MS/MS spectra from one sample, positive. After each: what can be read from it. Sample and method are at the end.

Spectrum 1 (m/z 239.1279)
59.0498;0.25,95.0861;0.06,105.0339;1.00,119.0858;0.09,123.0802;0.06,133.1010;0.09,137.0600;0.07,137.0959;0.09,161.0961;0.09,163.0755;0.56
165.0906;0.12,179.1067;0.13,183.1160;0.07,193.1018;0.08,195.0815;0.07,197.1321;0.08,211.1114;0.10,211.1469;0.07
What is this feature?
Ion C13H19O4+, likely [M+H]+ of C13H18O4; structure open. Likely class: Benzene and substituted derivatives. Elutes at 6.6 min.
Candidates for C13H18O4 [M+H]+, with the chance of each: 1-(2-hydroxypropoxy)propan-2-yl benzoate, CC(O)COCC(C)OC(=O)c1ccccc1, p=0.08; COC(C)OC(C)COC(=O)c1ccccc1 (in silico), p=0.04; none of these, p=0.88
Assigned peaks: m/z 59.0498 C3H7O+; m/z 95.0861 C7H11+; m/z 105.0339 C7H5O+; m/z 119.0858 C9H11+; m/z 123.0802 C8H11O+; m/z 133.1010 C10H13+; m/z 137.0600 C8H9O2+; m/z 137.0959 C9H13O+; m/z 161.0961 C11H13O+; m/z 163.0755 C10H11O2+; m/z 165.0906 C10H13O2+; m/z 179.1067 C11H15O2+

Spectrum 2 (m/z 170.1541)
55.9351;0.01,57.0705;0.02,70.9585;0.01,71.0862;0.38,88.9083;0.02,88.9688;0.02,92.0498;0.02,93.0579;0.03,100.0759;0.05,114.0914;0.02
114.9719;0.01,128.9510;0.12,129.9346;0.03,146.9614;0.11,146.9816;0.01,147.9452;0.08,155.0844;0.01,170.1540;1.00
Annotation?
Ion formula C10H20NO+; adduct and structure open. May be an in-source fragment. Elutes at 6.4 min.
Assigned peaks: m/z 57.0705 C4H9+; m/z 71.0862 C5H11+; m/z 100.0759 C5H10NO+; m/z 114.0914 C6H12NO+; m/z 170.1540 precursor

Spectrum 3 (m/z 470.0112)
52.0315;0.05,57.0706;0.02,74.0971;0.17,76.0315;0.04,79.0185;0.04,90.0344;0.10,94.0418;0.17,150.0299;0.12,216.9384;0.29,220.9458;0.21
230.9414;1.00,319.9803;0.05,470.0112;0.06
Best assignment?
[M]+, C19H13IN5O2, O=[N+]([O-])c1ccc(-[n+]2nc(-c3ccccc3)nn2-c2ccc(I)cc2)cc1, Iodonitrotetrazolium [level 2]. Elutes at 6.5 min.

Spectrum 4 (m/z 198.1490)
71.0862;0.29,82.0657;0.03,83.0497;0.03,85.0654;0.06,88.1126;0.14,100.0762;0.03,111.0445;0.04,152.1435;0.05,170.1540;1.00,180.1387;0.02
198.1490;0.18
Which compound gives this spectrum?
Ion formula C11H20NO2+; adduct and structure open. May be an in-source fragment. Elutes at 6.4 min.
Assigned peaks: m/z 71.0862 C5H11+; m/z 85.0654 C5H9O+; m/z 88.1126 C5H14N+; m/z 152.1435 C10H18N+; m/z 170.1540 C10H20NO+; m/z 198.1490 precursor

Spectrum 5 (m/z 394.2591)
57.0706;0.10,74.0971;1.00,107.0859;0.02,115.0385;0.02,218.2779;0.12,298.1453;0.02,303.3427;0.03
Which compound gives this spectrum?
Ion formula C22H36NO5+; adduct and structure open. Elutes at 6.6 min.
Assigned peaks: m/z 57.0706 C4H9+; m/z 74.0971 C4H12N+

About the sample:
Source given for the study: environmental samples
Acquired on: Q Exactive
Preparation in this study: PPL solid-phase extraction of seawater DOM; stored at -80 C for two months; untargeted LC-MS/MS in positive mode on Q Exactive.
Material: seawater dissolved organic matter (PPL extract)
Method: LC-MS/MS positive mode, Q Exactive
Setting: shipboard incubation experiment
Title: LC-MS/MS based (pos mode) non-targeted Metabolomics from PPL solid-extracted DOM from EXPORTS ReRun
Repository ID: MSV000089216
